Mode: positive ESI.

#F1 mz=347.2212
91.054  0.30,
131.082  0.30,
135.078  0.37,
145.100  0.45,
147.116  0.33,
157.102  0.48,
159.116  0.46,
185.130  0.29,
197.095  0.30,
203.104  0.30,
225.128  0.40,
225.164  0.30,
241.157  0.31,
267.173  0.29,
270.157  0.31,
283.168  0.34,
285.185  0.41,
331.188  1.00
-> Ion formula C21H31O4+; adduct and structure open. Retention 128 s.
Assigned peaks: 331.188 C20H27O4+ (loss of CH4); 285.185 C19H25O2+ (loss of C2H6O2); 283.168 C19H23O2+ (loss of C2H8O2); 267.173 C19H23O+ (loss of C2H8O3); 241.157 C17H21O+; 225.164 C17H21+; 159.116 C12H15+; 147.116 C11H15+; 145.100 C11H13+; 91.054 C7H7+

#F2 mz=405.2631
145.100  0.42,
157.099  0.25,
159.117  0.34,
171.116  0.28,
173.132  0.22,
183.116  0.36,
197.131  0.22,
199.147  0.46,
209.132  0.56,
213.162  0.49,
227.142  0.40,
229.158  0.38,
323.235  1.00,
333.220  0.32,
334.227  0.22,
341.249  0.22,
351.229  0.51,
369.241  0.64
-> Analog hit: 3-alpha-7-beta-12-keto | CC(CCC(=O)O)C1CCC2C3C(O)CC4CC(O)CCC4(C)C3CC(=O)C12C | [M+H-H2O]+ | delta +15.9949 | +O. That gives C24H37O5+. Probably an extra oxygen (hydroxylated or oxidized form); the site is not known. Treat the relationship as a lead only. Retention 146 s.
Assigned peaks: 369.241 C24H33O3+ (loss of 2 H2O); 351.229 C24H31O2+ (loss of 3 H2O); 333.220 C24H29O+ (loss of H8O4); 323.235 C23H31O+ (loss of CH6O4); 229.158 C16H21O+; 227.142 C16H19O+; 213.162 C16H21+; 209.132 C16H17+; 199.147 C15H19+; 197.131 C15H17+; 183.116 C14H15+; 173.132 C13H17+; 171.116 C13H15+; 159.117 C12H15+; 145.100 C11H13+

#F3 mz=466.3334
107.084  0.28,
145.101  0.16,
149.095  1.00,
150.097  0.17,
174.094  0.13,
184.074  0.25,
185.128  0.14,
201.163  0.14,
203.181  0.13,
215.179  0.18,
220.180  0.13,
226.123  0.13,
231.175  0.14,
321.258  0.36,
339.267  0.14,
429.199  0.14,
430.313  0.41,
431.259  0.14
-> Ion formula C27H48NO3S+; adduct and structure open. Retention 203 s.
Assigned peaks: 430.313 C27H44NOS+ (loss of 2 H2O); 339.267 C24H35O+; 321.258 C21H37S+; 215.179 C16H23+; 203.181 C12H27S+; 201.163 C15H21+; 184.074 C12H10NO+; 174.094 C8H16NOS+; 149.095 C10H13O+; 145.101 C11H13+; 107.084 C8H11+
Possible structures (probability): CSCCNC(=O)CCC(C)C1CCC2C3CCC4CC(O)CCC4(C)C3CC(O)C12C as [M+H]+ (0.10); CSCCNC(=O)CCC(C)C1CCC2C3C(O)CC4CC(O)CCC4(C)C3CCC12C as [M+H]+ (0.10); CC(C)CCCC(C)C1CCC2C(=CC3C4=C(CCC(O)C4)CS3(=O)=O)CCCC21C as [M+NH4]+ (0.03); other (0.77)

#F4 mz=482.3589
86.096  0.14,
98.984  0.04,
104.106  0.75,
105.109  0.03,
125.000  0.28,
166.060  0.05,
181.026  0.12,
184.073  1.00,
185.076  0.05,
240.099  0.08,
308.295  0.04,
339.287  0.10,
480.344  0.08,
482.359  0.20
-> Ion formula C24H53NO6P+; adduct and structure open. Retention 228 s.
Assigned peaks: 482.359 precursor; 339.287 C21H39O3+; 240.099 C8H19NO5P+; 184.073 C5H15NO4P+; 181.026 C5H10O5P+; 125.000 C2H6O4P+; 104.106 C5H14NO+; 86.096 C5H12N+

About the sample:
Sample origin: Mus musculus
Mass spectrometer: impact
Genotype: ApoE knockout
Material: feces
Study: ApoE-Knockout Mice Hypoxia Antibiotics
Keywords: Fecal, Mouse, Hypoxia
Repository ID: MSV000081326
